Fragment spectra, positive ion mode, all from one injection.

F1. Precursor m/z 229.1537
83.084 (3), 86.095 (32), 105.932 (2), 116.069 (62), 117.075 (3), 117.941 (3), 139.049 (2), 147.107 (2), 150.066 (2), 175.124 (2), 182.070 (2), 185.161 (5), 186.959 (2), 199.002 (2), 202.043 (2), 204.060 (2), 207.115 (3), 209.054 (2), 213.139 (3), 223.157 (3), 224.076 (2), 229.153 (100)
Likely formula C11H20N2O3 ([M+H]+, ion C11H21N2O3+). Likely class: Carboxylic acids and derivatives. Confidence 0.93. tR 66 s.
Candidates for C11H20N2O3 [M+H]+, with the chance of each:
0.22 H-Ile-Pro-OH, CCC(C)C(N)C(=O)N1CCCC1C(=O)O
0.09 Leucylproline, CC(C)CC(N)C(=O)N1CCCC1C(=O)O
0.69 not listed
Peak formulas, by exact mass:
229.153 C11H21N2O3+ (precursor)
116.069 C5H10NO2+ (loss of C6H11NO)
83.084 C6H11+ (loss of C5H10N2O3)

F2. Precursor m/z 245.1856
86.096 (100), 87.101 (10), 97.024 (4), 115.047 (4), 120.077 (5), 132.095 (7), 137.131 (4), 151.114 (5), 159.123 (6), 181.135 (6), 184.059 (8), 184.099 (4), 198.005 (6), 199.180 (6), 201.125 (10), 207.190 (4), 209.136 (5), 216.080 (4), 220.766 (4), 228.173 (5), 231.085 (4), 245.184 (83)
Likely formula C12H24N2O3 ([M+H]+, ion C12H25N2O3+). Likely class: Carboxylic acids and derivatives. Confidence 0.96. tR 103 s.
Candidates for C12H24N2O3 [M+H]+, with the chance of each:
0.26 Leucylleucine, CC(C)CC(N)C(=O)NC(CC(C)C)C(=O)O
0.09 H-Leu-Ile-OH, CCC(C)C(NC(=O)C(N)CC(C)C)C(=O)O
0.04 H-Ile-Leu-OH, CCC(C)C(N)C(=O)NC(CC(C)C)C(=O)O
0.61 not listed
Peak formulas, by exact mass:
245.184 C12H25N2O3+ (precursor)
199.180 C11H23N2O+ (loss of CH2O2)
86.096 C5H12N+ (loss of C7H13NO3)

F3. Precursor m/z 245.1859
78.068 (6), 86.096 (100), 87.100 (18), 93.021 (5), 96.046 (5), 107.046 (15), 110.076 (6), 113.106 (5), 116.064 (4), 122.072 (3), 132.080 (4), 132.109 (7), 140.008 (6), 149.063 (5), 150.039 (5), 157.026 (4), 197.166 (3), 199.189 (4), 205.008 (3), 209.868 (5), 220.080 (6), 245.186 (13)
Likely formula C12H24N2O3 ([M+H]+, ion C12H25N2O3+). Confidence 0.93. tR 135 s.
Candidates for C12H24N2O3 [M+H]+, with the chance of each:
0.10 Leucylleucine, CC(C)CC(N)C(=O)NC(CC(C)C)C(=O)O
0.06 H-Leu-Ile-OH, CCC(C)C(NC(=O)C(N)CC(C)C)C(=O)O
0.84 not listed
Peak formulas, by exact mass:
245.186 C12H25N2O3+ (precursor)
113.106 C6H13N2+ (loss of C6H12O3)
86.096 C5H12N+ (loss of C7H13NO3)

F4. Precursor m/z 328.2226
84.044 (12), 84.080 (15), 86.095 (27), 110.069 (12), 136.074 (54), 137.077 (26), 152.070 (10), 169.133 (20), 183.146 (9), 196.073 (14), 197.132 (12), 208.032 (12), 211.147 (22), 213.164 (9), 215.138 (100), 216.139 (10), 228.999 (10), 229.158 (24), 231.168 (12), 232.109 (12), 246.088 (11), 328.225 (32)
The ion is C16H30N3O4+. Confidence 0.96. tR 142 s.
Candidates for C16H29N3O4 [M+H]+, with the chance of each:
0.14 Leu-Pro-Val, CC(C)CC(N)C(=O)N1CCCC1C(=O)NC(C(=O)O)C(C)C
0.13 Ile-Pro-Val, CCC(C)C(N)C(=O)N1CCCC1C(=O)NC(C(=O)O)C(C)C
0.04 Diprotin B, CC(C)CC(NC(=O)C1CCCN1C(=O)C(N)C(C)C)C(=O)O
0.03 COC(=O)C(C)(C)NC(=O)C1CCCN1C(=O)C(N)CC(C)C (in silico)
0.66 not listed
Peak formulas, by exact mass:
328.225 C16H30N3O4+ (precursor)
231.168 C11H23N2O3+ (loss of C5H7NO)
215.138 C10H19N2O3+ (loss of C6H11NO)
197.132 C15H17+ (loss of CH13N3O4)
169.133 C9H17N2O+ (loss of C7H13NO3)
152.070 C8H10NO2+ (loss of C8H20N2O2)
136.074 C8H10NO+ (loss of C8H20N2O3)
86.095 C5H12N+
84.080 C5H10N+
84.044 C4H6NO+

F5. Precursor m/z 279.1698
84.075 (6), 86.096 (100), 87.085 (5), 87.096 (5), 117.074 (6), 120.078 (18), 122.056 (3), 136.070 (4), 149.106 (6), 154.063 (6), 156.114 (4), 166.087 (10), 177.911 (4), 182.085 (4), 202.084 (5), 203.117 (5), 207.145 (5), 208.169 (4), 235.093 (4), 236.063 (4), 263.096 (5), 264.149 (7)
Likely formula C15H22N2O3 ([M+H]+, ion C15H23N2O3+). Confidence 0.98. tR 146 s.
Candidates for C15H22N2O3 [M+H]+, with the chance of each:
0.14 H-Leu-Phe-OH, CC(C)CC(N)C(=O)NC(Cc1ccccc1)C(=O)O
0.07 H-Ile-Phe, CCC(C)C(N)C(=O)NC(Cc1ccccc1)C(=O)O
0.79 not listed
Peak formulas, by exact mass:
203.117 C12H15N2O+ (loss of C3H8O2)
202.084 C12H12NO2+ (loss of C3H11NO)
149.106 C9H13N2+ (loss of C6H10O3)
86.096 C5H12N+ (loss of C10H11NO3)

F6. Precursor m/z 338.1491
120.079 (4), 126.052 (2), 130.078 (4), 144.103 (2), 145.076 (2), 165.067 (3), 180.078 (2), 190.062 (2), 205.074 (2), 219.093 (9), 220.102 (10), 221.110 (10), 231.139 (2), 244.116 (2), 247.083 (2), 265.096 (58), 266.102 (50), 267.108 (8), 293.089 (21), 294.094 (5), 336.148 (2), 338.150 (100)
[M+H]+ of C19H19N3O3. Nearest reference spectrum Zolpidem carboxylic acid, c12ccc(C)cn1c(CC(=O)N(C)C)c(-c1ccc(C(=O)O)cc1)n2; the fit is partial, so an isomer is as likely. (Azoles). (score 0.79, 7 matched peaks). tR 147 s.
Peak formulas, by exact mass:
338.150 C19H20N3O3+ (precursor)
293.089 C17H13N2O3+ (loss of C2H7N)
266.102 C16H14N2O2+•
265.096 C16H13N2O2+ (loss of C3H7NO)
145.076 C9H9N2+ (loss of C10H11NO3)

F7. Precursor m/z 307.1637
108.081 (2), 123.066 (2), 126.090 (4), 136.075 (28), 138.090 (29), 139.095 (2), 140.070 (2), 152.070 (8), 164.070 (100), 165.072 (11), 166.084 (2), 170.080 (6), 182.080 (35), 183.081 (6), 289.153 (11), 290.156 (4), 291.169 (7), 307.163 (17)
The ion is C16H23N2O4+. Confidence 0.99. tR 157 s.
Peak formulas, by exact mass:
307.163 C16H23N2O4+ (precursor)
289.153 C16H21N2O3+ (loss of H2O)
182.080 C9H12NO3+ (loss of C7H11NO)
170.080 C8H12NO3+ (loss of C8H11NO)
164.070 C9H10NO2+ (loss of C7H13NO2)
152.070 C8H10NO2+ (loss of C8H13NO2)
138.090 C8H12NO+ (loss of C8H11NO3)
136.075 C8H10NO+ (loss of C8H13NO3)
126.090 C7H12NO+ (loss of C9H11NO3)

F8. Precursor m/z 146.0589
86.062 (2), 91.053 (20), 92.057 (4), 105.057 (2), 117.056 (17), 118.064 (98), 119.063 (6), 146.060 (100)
The ion is C9H8NO+. Confidence 1.00. tR 158 s.
Peak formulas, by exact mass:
146.060 C9H8NO+ (precursor)
118.064 C8H8N+ (loss of CO)
117.056 C8H7N+•
91.053 C7H7+ (loss of C2HNO)

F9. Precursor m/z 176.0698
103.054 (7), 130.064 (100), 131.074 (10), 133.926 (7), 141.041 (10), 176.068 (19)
Likely formula C10H9NO2 ([M+H]+, ion C10H10NO2+). Confidence 0.98. tR 162 s.
Candidates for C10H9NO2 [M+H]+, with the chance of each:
0.30 Indole-3-acetic acid, O=C(O)Cc1c[nH]c2ccccc12
0.70 not listed
Peak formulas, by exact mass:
176.068 C10H10NO2+ (precursor)
130.064 C9H8N+ (loss of CH2O2)
103.054 C8H7+ (loss of C2H3NO2)

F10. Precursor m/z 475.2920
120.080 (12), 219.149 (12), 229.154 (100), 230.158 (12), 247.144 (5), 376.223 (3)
Likely formula C25H38N4O5 ([M+H]+, ion C25H39N4O5+). Confidence 0.99. tR 163 s.
Candidates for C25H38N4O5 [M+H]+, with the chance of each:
0.12 CCC(C)C(NC(=O)C1CCCN1C(=O)C(Cc1ccccc1)NC(=O)C(N)C(C)C)C(=O)O (in silico)
0.05 CC(C)CC(NC(=O)C1CCCN1C(=O)C(Cc1ccccc1)NC(=O)C(N)C(C)C)C(=O)O (in silico)
0.83 not listed
Peak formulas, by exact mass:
229.154 C11H21N2O3+
219.149 C13H19N2O+
120.080 C8H10N+

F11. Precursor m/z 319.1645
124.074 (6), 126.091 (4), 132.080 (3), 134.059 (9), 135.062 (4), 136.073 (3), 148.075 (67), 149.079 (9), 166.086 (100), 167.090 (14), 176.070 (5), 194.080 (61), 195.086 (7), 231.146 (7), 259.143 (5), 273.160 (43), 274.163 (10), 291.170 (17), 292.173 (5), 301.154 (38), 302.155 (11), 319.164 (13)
The ion is C17H23N2O4+. Confidence 1.00. tR 167 s.
Peak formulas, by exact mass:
319.164 C17H23N2O4+ (precursor)
301.154 C17H21N2O3+ (loss of H2O)
259.143 C15H19N2O2+ (loss of C2H4O2)
231.146 C14H19N2O+ (loss of C3H4O3)
194.080 C10H12NO3+ (loss of C7H11NO)
176.070 C10H10NO2+ (loss of C7H13NO2)
166.086 C9H12NO2+ (loss of C8H11NO2)
148.075 C9H10NO+ (loss of C8H13NO3)
134.059 C8H8NO+ (loss of C9H15NO3)
124.074 C7H10NO+ (loss of C10H13NO3)

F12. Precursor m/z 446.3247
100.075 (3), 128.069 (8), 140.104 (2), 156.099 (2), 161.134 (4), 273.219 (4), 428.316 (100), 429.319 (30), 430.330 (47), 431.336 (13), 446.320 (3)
The ion is C27H44NO4+. Likely class: Steroids and steroid derivatives. Confidence 0.99. tR 179 s.
Peak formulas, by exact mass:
446.320 C27H44NO4+ (precursor)
428.316 C27H42NO3+ (loss of H2O)
273.219 C19H29O+ (loss of C8H15NO3)
128.069 C6H10NO2+

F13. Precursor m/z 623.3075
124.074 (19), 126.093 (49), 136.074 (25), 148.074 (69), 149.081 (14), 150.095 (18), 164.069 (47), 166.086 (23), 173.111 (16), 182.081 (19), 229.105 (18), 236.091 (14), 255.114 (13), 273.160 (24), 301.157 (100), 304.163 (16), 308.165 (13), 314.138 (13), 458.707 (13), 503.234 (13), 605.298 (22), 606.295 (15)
No annotation. tR 180 s.

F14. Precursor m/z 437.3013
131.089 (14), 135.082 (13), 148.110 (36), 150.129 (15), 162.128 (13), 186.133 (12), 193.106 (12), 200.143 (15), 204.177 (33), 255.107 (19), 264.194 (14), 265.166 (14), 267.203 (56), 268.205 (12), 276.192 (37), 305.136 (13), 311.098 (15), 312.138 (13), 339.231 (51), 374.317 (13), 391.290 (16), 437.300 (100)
Unassigned. tR 209 s.

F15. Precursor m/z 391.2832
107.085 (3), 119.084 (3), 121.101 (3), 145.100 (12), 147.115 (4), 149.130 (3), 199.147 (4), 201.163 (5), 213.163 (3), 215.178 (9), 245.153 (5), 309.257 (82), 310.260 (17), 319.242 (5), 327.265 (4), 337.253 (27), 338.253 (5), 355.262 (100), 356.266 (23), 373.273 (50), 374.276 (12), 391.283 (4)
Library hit: 12-Ketolithocholic acid; C24H38O4; [M+H]+; CC(CCC(=O)O)C1CCC2C3CCC4CC(O)CCC4(C)C3CC(=O)C12C. (Lipids and lipid-like molecules > Steroids and steroid derivatives). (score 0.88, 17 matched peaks). tR 236 s.
Peak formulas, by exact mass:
391.283 C24H39O4+ (precursor)
373.273 C24H37O3+ (loss of H2O)
355.262 C24H35O2+ (loss of 2 H2O)
327.265 C23H35O+ (loss of CH2O2 + H2O)
319.242 C24H31+ (loss of H8O4)
309.257 C23H33+ (loss of CH6O4)
245.153 C16H21O2+ (loss of C8H18O2)
215.178 C16H23+ (loss of C8H16O4)
213.163 C16H21+ (loss of C8H18O4)
201.163 C15H21+ (loss of C9H18O4)
199.147 C15H19+ (loss of C9H20O4)
145.100 C11H13+

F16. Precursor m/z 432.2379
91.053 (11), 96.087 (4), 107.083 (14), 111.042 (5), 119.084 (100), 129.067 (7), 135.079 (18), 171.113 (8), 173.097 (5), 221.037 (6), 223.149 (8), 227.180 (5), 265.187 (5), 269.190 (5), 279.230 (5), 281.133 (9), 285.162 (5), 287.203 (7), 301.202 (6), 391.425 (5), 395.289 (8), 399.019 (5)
The ion is C24H34NO6+. Confidence 0.96. tR 241 s.
Peak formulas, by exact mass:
285.162 C22H21+ (loss of C2H13NO6)
279.230 C18H31O2+ (loss of C6H3NO4)
269.190 C19H25O+ (loss of C5H9NO5)
135.079 C9H11O+
119.084 C9H11+
91.053 C7H7+

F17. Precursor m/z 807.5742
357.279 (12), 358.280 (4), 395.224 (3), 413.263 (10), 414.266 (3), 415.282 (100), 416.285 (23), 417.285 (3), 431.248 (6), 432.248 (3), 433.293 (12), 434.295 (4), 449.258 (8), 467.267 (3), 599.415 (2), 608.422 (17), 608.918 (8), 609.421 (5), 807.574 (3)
The ion is C48H80NaO8+. Likely class: Steroids and steroid derivatives. Confidence 1.00. tR 254 s.
Peak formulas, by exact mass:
807.574 C48H80NaO8+ (precursor)
433.293 C26H41O5+
413.263 C24H38NaO4+

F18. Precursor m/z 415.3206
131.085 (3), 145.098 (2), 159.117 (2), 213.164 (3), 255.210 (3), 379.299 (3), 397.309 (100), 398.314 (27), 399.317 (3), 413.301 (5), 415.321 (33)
The ion is C27H43O3+. Likely class: Steroids and steroid derivatives. Confidence 1.00. tR 261 s.
Peak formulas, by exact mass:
415.321 C27H43O3+ (precursor)
397.309 C27H41O2+ (loss of H2O)

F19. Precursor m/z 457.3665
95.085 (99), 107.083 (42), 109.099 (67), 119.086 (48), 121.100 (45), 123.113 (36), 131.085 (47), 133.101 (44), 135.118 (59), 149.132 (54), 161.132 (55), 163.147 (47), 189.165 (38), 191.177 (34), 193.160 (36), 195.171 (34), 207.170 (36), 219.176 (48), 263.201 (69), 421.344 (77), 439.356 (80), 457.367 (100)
Likely formula C30H48O3 ([M+H]+, ion C30H49O3+). Confidence 0.91. tR 284 s.
Peak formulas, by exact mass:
457.367 C30H49O3+ (precursor)
439.356 C30H47O2+ (loss of H2O)
421.344 C30H45O+ (loss of 2 H2O)
163.147 C12H19+
161.132 C12H17+
149.132 C11H17+
133.101 C10H13+
131.085 C10H11+
121.100 C9H13+
119.086 C9H11+
95.085 C7H11+

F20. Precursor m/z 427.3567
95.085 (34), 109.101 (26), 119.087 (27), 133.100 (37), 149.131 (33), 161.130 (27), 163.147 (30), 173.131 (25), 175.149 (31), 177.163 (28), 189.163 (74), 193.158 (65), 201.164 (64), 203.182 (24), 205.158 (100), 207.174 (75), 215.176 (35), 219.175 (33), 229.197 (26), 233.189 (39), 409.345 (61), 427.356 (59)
The ion is C29H47O2+. Likely class: Prenol lipids. Confidence 1.00. tR 295 s.
Peak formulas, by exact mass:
427.356 C29H47O2+ (precursor)
409.345 C29H45O+ (loss of H2O)
233.189 C16H25O+ (loss of C13H22O)
207.174 C14H23O+
205.158 C14H21O+
201.164 C15H21+
193.158 C13H21O+
189.163 C14H21+
177.163 C13H21+
173.131 C13H17+
163.147 C12H19+
161.130 C12H17+
149.131 C11H17+
133.100 C10H13+
109.101 C8H13+
95.085 C7H11+

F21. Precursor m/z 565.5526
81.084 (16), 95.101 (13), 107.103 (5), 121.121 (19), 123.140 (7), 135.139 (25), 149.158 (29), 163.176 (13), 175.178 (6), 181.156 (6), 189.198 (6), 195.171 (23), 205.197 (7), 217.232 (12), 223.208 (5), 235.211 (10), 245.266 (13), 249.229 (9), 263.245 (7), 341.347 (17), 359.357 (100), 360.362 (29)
Unassigned. tR 314 s.

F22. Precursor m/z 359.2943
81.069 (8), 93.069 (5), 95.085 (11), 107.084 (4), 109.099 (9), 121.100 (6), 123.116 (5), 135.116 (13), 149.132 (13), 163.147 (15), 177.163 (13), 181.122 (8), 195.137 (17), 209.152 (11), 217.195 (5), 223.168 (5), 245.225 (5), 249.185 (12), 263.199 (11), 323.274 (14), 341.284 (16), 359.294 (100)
The ion is C24H39O2+. Confidence 1.00. tR 314 s.
Peak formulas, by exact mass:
359.294 C24H39O2+ (precursor)
341.284 C24H37O+ (loss of H2O)
263.199 C17H27O2+ (loss of C7H12)
249.185 C16H25O2+ (loss of C8H14)
245.225 C18H29+ (loss of C6H10O2)
223.168 C14H23O2+ (loss of C10H16)
217.195 C16H25+ (loss of C8H14O2)
209.152 C13H21O2+ (loss of C11H18)
195.137 C12H19O2+ (loss of C12H20)
181.122 C11H17O2+ (loss of C13H22)
177.163 C13H21+ (loss of C11H18O2)
163.147 C12H19+ (loss of C12H20O2)
149.132 C11H17+
135.116 C10H15+
123.116 C9H15+
121.100 C9H13+
107.084 C8H11+
95.085 C7H11+
93.069 C7H9+
81.069 C6H9+

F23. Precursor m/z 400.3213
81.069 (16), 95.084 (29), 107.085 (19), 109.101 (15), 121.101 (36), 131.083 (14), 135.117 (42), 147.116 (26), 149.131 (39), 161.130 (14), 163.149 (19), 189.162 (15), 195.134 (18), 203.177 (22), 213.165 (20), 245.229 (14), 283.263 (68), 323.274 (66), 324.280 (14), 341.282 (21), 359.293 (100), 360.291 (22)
The ion is C26H42NO2+. Likely class: Steroids and steroid derivatives. Confidence 0.97. tR 314 s.
Peak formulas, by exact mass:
359.293 C24H39O2+ (loss of C2H3N)
341.282 C24H37O+ (loss of C2H5NO)
283.263 C18H35O2+ (loss of C8H7N)
189.162 C14H21+
149.131 C11H17+
147.116 C11H15+
135.117 C10H15+
121.101 C9H13+
109.101 C8H13+
107.085 C8H11+
95.084 C7H11+
81.069 C6H9+

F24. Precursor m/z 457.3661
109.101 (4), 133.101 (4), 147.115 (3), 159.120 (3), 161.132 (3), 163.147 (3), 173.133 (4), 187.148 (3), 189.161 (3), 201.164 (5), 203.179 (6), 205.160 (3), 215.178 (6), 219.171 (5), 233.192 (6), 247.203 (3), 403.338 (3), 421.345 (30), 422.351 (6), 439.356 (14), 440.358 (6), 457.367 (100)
Likely formula C30H48O3 ([M+H]+, ion C30H49O3+). Confidence 0.80. tR 326 s.
Peak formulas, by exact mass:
457.367 C30H49O3+ (precursor)
439.356 C30H47O2+ (loss of H2O)
421.345 C30H45O+ (loss of 2 H2O)
247.203 C17H27O+
215.178 C16H23+
203.179 C15H23+
163.147 C12H19+
161.132 C12H17+
147.115 C11H15+
133.101 C10H13+
109.101 C8H13+

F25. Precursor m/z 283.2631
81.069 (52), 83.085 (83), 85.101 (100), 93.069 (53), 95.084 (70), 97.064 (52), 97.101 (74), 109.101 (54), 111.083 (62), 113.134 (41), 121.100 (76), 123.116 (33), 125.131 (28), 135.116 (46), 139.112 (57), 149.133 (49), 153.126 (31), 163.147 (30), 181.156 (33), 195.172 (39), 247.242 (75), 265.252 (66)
The ion is C18H35O2+. Confidence 1.00. tR 330 s.
Peak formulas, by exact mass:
265.252 C18H33O+ (loss of H2O)
247.242 C18H31+ (loss of 2 H2O)
195.172 C13H23O+ (loss of C5H12O)
153.126 C10H17O+ (loss of C8H18O)
139.112 C9H15O+ (loss of C9H20O)
135.116 C10H15+ (loss of C8H20O2)
123.116 C9H15+ (loss of C9H20O2)
121.100 C9H13+ (loss of C9H22O2)
109.101 C8H13+ (loss of C10H22O2)
97.101 C7H13+ (loss of C11H22O2)
97.064 C6H9O+ (loss of C12H26O)
95.084 C7H11+ (loss of C11H24O2)
93.069 C7H9+ (loss of C11H26O2)
85.101 C6H13+ (loss of C12H22O2)
83.085 C6H11+
81.069 C6H9+

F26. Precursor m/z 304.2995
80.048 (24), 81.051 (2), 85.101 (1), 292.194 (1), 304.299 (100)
[M]+ of C21H38N: Cetylpyridinium, CCCCCCCCCCCCCCCC[n+]1ccccc1, or an isomer much like it. Likely class: Pyridines and derivatives. Confidence 0.97. tR 333 s.
Candidates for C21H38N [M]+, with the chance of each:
0.97 Cetylpyridinium, CCCCCCCCCCCCCCCC[n+]1ccccc1
0.03 not listed
Peak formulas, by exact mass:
304.299 C21H38N+ (precursor)
80.048 C5H6N+

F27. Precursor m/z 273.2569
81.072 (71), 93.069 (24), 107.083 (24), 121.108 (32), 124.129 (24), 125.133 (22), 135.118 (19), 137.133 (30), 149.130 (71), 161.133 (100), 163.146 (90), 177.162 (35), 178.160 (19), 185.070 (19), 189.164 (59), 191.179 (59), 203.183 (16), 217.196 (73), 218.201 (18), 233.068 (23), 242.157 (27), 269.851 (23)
No confident match or formula. tR 401 s.

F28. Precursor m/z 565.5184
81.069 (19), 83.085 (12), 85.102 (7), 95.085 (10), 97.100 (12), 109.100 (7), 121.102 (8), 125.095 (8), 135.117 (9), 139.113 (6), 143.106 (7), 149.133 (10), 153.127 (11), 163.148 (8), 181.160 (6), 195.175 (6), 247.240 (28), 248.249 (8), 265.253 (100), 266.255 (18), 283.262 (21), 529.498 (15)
The ion is C36H69O4+. Confidence 1.00. tR 421 s.
Peak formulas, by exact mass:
529.498 C36H65O2+ (loss of 2 H2O)
283.262 C18H35O2+
265.253 C18H33O+
247.240 C18H31+
163.148 C12H19+
153.127 C10H17O+
143.106 C8H15O2+
125.095 C8H13O+
109.100 C8H13+
97.100 C7H13+
95.085 C7H11+
83.085 C6H11+
81.069 C6H9+

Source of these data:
Species: Homo sapiens
Acquired on: maXis
Run details: extract: methanol-water (1:1); material: feces; clinical group: liver cirrhosis; method: reverse phase C18, ESI positive, maXis II
Project: twin study
MassIVE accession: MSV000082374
